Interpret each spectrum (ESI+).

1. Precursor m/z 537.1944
[70.0656, 13] <C4H8N+>; [72.0811, 4]
[84.0445, 4] <C4H6NO+>; [84.0810, 16] <C5H10N+>
[86.0966, 14] <C5H12N+>; [104.1071, 100] <C5H14NO+>
[110.0714, 16]; [129.1022, 20]
[130.0867, 4] <C6H12NO2+>; [136.0758, 5] <C8H10NO+>
[156.0769, 2]; [175.1191, 5]
[221.0189, 87]; [280.0921, 94] <C8H20NNaO6P+>
[281.0946, 5]
Assignment: The ion is C16H40N2NaO12P2+. Confidence 0.97. Retention 0.2 min.

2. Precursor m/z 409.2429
[70.0655, 16] <C4H8N+>; [72.0811, 12] <C4H10N+>
[74.0604, 2]; [84.0445, 10] <C4H6NO+>
[84.0809, 16] <C5H10N+>; [86.0966, 58] <C5H12N+>
[87.1002, 4]; [102.0554, 5] <C4H8NO2+>
[110.0718, 6] <C5H8N3+>; [120.0808, 28] <C8H10N+>
[121.0846, 4]; [129.1023, 15]
[130.0501, 2]; [136.0762, 6] <C8H10NO+>
[140.0685, 12] <C5H11NNaO2+>; [148.0611, 5] <C5H10NO4+>
[150.0533, 4] <C6H9NNaO2+>; [183.1129, 2]
[201.1235, 13] <C9H17N2O3+>; [211.1055, 35] <C8H16N2NaO3+ (loss of C10H18N2O2)>
[215.1410, 3]; [233.1652, 10] <C14H21N2O+ (loss of C4H13N2NaO4)>
[234.1683, 2]; [264.1678, 9] <C12H23N3NaO2+ (loss of C6H11NO3)>
[292.1647, 6]; [310.1735, 93] <C13H25N3NaO4+ (loss of C5H9NO)>
[311.1781, 7]; [409.2442, 100] <C18H34N4NaO5+ (precursor)>
Assignment: C18H34N4NaO5+; most likely C18H34N4O5 as [M+Na]+. No structure assigned. Class: Polypeptides. This ion alone may not settle the call. Confidence 0.92. Retention 2.1 min.

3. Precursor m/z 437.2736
[60.0447, 2]; [70.0655, 24] <C4H8N+>
[72.0811, 20] <C4H10N+>; [84.0446, 8] <C4H6NO+>
[84.0810, 7] <C5H10N+>; [86.0966, 29] <C5H12N+>
[110.0713, 9] <C5H8N3+>; [116.0705, 2]
[120.0809, 18] <C8H10N+>; [129.1024, 6]
[147.0441, 40] <C9H7O2+>; [150.0523, 4] <C6H9NNaO2+>
[154.0839, 12] <C6H13NNaO2+>; [173.1280, 2]
[203.1185, 2]; [204.1022, 43] <C12H14NO2+>
[211.1054, 34] <C8H16N2NaO3+>; [218.1181, 4] <C13H16NO2+>
[221.1290, 5] <C12H17N2O2+>; [274.1914, 3]
[275.1755, 7]; [278.1837, 8] <C13H25N3NaO2+ (loss of C7H13NO3)>
[292.2017, 22] <C16H26N3O2+ (loss of C4H12NNaO3)>; [306.1773, 4]
[324.1894, 85] <C14H27N3NaO4+ (loss of C6H11NO)>; [325.1926, 6]
[421.2128, 2]; [437.2739, 100] <C20H38N4NaO5+ (precursor)>
Assignment: C20H38N4NaO5+; most likely C20H38N4O5 as [M+Na]+. No structure assigned. Confidence 0.92. Retention 3.0 min.

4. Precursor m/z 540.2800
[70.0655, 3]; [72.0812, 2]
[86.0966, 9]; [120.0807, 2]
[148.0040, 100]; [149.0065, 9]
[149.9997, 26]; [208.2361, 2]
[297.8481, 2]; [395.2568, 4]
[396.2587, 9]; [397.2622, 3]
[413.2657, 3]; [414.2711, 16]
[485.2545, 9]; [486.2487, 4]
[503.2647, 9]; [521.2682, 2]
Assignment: No confident match or formula. Retention 4.4 min.

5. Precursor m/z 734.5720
[59.0496, 12] <C3H7O+>; [86.0966, 13] <C5H12N+>
[121.8617, 3]; [184.0736, 100] <C5H15NO4P+>
[193.9054, 3]; [400.7390, 3]
[662.6677, 3]; [694.1685, 3]
Assignment: Fragments are those of a phosphatidylcholine. Mass fits PC 32:0, C40H80NO8P, as [M+H]+. Retention 8.9 min.

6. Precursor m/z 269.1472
[69.0704, 6] <C5H9+>; [70.0656, 21] <C4H8N+ (loss of C7H14NNaO4)>
[70.9016, 4]; [72.0809, 8] <C4H10N+ (loss of C7H12NNaO4)>
[84.0812, 6] <C5H10N+ (loss of C6H12NNaO4)>; [86.0967, 25] <C5H12N+ (loss of C6H10NNaO4)>
[110.0717, 21]; [120.0811, 10] <C8H10N+ (loss of C3H12NNaO4)>
[129.1027, 10]; [143.8234, 5]
[156.0773, 8]; [168.0997, 55] <C7H15NNaO2+ (loss of C4H7NO2)>
[225.1213, 49] <C9H18N2NaO3+ (loss of C2H4O)>; [229.8461, 6]
[242.1979, 9]; [269.1476, 100] <C11H22N2NaO4+ (precursor)>
Assignment: C11H22N2NaO4+; most likely C11H22N2O4 as [M+Na]+. No structure assigned. Class: Carboxylic acids and derivatives. Confidence 0.93. Retention 1.9 min.

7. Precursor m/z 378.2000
[56.0501, 3]; [70.0655, 100] <C4H8N+>
[71.0686, 4]; [72.0811, 77] <C4H10N+>
[74.0604, 3]; [84.0446, 6] <C4H6NO+>
[84.0810, 17] <C5H10N+>; [86.0965, 40] <C5H12N+>
[102.0551, 16] <C4H8NO2+>; [104.0530, 12]
[110.0715, 8] <C5H8N3+>; [116.0709, 22] <C5H10NO2+>
[120.0810, 28] <C8H10N+>; [129.1025, 23]
[130.0495, 4]; [136.0756, 18] <C8H10NO+>
[143.1182, 8] <C7H15N2O+>; [150.0589, 6]
[167.0820, 6] <C8H11N2O2+>; [169.1330, 23] <C9H17N2O+>
[197.1290, 5] <C10H17N2O2+ (loss of C7H12NNaO3)>; [199.0872, 4]
[201.1241, 24] <C9H17N2O3+ (loss of C8H12NNaO2)>; [213.0880, 7]
[229.1193, 15]; [235.1461, 4]
[261.0913, 5]; [363.8094, 3]
Assignment: The ion is C17H29N3NaO5+. This ion alone may not settle the call. Confidence 0.90. Retention 0.7 min.

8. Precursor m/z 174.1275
[56.0500, 1] <C3H6N+ (loss of C9H10)>; [58.0656, 2] <C3H8N+ (loss of C9H8)>
[60.0448, 2]; [60.0561, 2]
[70.0655, 8] <C4H8N+ (loss of C8H8)>; [72.0811, 8] <C4H10N+ (loss of C8H6)>
[74.0604, 1]; [84.0444, 2]
[86.0965, 6] <C5H12N+ (loss of C7H4)>; [87.0555, 4]
[88.0217, 2]; [101.0711, 6]
[110.0966, 2] <C7H12N+ (loss of C5H4)>; [112.0764, 1]
[112.1122, 1]; [116.0710, 2]
[118.0651, 6] <C8H8N+ (loss of C4H8)>; [128.1072, 11]
[130.0322, 2]; [132.0808, 23] <C9H10N+ (loss of C3H6)>
[144.0807, 5] <C10H10N+ (loss of C2H6)>; [145.0885, 5] <C10H11N+•>
[146.0602, 9]; [146.0963, 2] <C10H12N+ (loss of C2H4)>
[150.9694, 1]; [158.0954, 2]
[159.1042, 7] <C11H13N+•>; [174.1279, 100] <C12H16N+ (precursor)>
Assignment: C12H16N+; most likely C12H15N as [M+H]+. No structure assigned. Confidence 0.92. Retention 1.6 min.
Structure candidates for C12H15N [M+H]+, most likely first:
  2,2,4-Trimethyl-1,2-dihydroquinoline, CC1=CC(C)(C)Nc2ccccc21 38%
  something else 62%

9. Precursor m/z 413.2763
[69.0702, 2]; [70.0655, 48] <C4H8N+>
[72.0811, 18] <C4H10N+>; [74.0604, 3]
[84.0446, 6] <C4H6NO+>; [84.0809, 11] <C5H10N+>
[86.0966, 100] <C5H12N+>; [87.1001, 3]
[101.0711, 3]; [102.0551, 3]
[110.0714, 13] <C5H8N3+>; [116.0708, 19] <C5H10NO2+>
[120.0811, 7] <C8H10N+>; [129.1024, 7]
[136.0759, 7] <C8H10NO+>; [141.1023, 4] <C7H13N2O+>
[143.1179, 3]; [156.0778, 5] <C6H10N3O2+>
[157.1339, 25] <C8H17N2O+>; [169.0974, 4] <C8H13N2O2+>
[173.1288, 5] <C8H17N2O2+>; [183.1493, 13] <C10H19N2O+>
[185.1288, 23] <C9H17N2O2+>; [201.1235, 3]
[211.1446, 5] <C11H19N2O2+>; [229.1550, 17] <C11H21N2O3+ (loss of C9H16N2O2)>
[235.1198, 3]; [298.2141, 2]
Assignment: C20H37N4O5+; most likely C20H36N4O5 as [M+H]+. No structure assigned. Class: Polypeptides. Confidence 0.96. Retention 2.9 min.

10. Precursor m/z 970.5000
[70.0655, 87] <C4H8N+>; [72.0810, 23] <C4H10N+>
[80.9387, 5]; [84.0449, 6] <C4H6NO+>
[84.0810, 9] <C5H10N+>; [86.0966, 29] <C5H12N+>
[110.0718, 4] <C5H8N3+>; [120.0806, 7] <C8H10N+>
[127.0872, 5] <C6H11N2O+>; [129.1025, 10]
[136.0762, 6] <C8H10NO+>; [155.0812, 5] <C7H11N2O2+>
[159.0919, 100] <C10H11N2+>; [183.1505, 6]
[201.1236, 17] <C9H17N2O3+>; [212.1040, 26] <C9H14N3O3+>
[214.7940, 5]; [229.1188, 8] <C10H17N2O4+>
[409.1716, 5]; [415.1992, 19]
[443.2263, 50]; [496.2628, 4]
[957.6821, 5]
Assignment: C45H68N11O13+; most likely C45H67N11O13 as [M+H]+. No structure assigned. Class: Polypeptides. Confidence 0.96. Retention 3.4 min.

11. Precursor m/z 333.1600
[53.9028, 4]; [56.0500, 7] <C3H6N+>
[60.9830, 4]; [70.0655, 25] <C4H8N+>
[72.0812, 29] <C4H10N+>; [83.0606, 11] <C4H7N2+>
[84.0447, 12] <C4H6NO+>; [84.0810, 26] <C5H10N+>
[86.0966, 100] <C5H12N+>; [101.0712, 9] <C4H9N2O+>
[102.0549, 5] <C4H8NO2+>; [110.0715, 9]
[120.0810, 25] <C8H10N+>; [129.1016, 15]
[130.0655, 24] <C9H8N+>; [132.0808, 27] <C9H10N+>
[133.1179, 4]; [136.0758, 7] <C8H10NO+ (loss of C13H11NO)>
[142.0499, 5]; [159.0915, 27] <C10H11N2+ (loss of C11H10O2)>
[169.0981, 5] <C8H13N2O2+ (loss of C13H8)>; [187.0866, 10] <C11H11N2O+ (loss of C10H10O)>
[187.1446, 34]; [188.0707, 11] <C11H10NO2+ (loss of C10H11N)>
[315.1446, 11]; [316.1296, 8]
Assignment: C21H21N2O2+ fits the precursor and fragments; [M+H]+ of C21H20N2O2. Structure not assigned. Retention 1.1 min.

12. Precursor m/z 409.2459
[70.0655, 100] <C4H8N+>; [71.0689, 3]
[72.0811, 28] <C4H10N+>; [74.0603, 5] <C3H8NO+>
[84.0445, 16] <C4H6NO+>; [84.0809, 21] <C5H10N+>
[86.0966, 37] <C5H12N+>; [98.0602, 48] <C5H8NO+>
[102.0551, 8] <C4H8NO2+>; [110.0714, 9] <C5H8N3+>
[120.0809, 36] <C8H10N+>; [126.0552, 47] <C6H8NO2+>
[129.1023, 22]; [136.0759, 22] <C8H10NO+>
[148.0602, 3]; [166.0863, 3]
[167.1179, 9] <C9H15N2O+>; [173.1291, 3]
[183.1119, 4]; [195.1132, 19] <C10H15N2O2+>
[197.1285, 6] <C10H17N2O2+>; [201.1240, 9] <C9H17N2O3+>
[215.1394, 77] <C10H19N2O3+ (loss of C10H14N2O2)>; [249.1611, 6] <C14H21N2O2+ (loss of C6H12N2O3)>
[297.1167, 6]; [311.1324, 3]
[312.1916, 49] <C15H26N3O4+ (loss of C5H7NO)>; [409.2486, 27] <C20H33N4O5+ (precursor)>
Assignment: C20H33N4O5+; most likely C20H32N4O5 as [M+H]+. No structure assigned. Class: Polypeptides. Confidence 0.96. Retention 0.6 min.
Structure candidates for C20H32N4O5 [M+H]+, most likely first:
  CC(C)C(NC(=O)C1CCCN1C(=O)C1CCCN1C(=O)C1CCCN1)C(=O)O (in silico) 22%
  something else 78%

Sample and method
Sample origin: Mus musculus
MS platform: Q Exactive
Extract: methanol-water (1:1)
Method: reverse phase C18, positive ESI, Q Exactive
Dataset: ABX 3D Mouse Plates 1-16
Tags: 3DMouse
MassIVE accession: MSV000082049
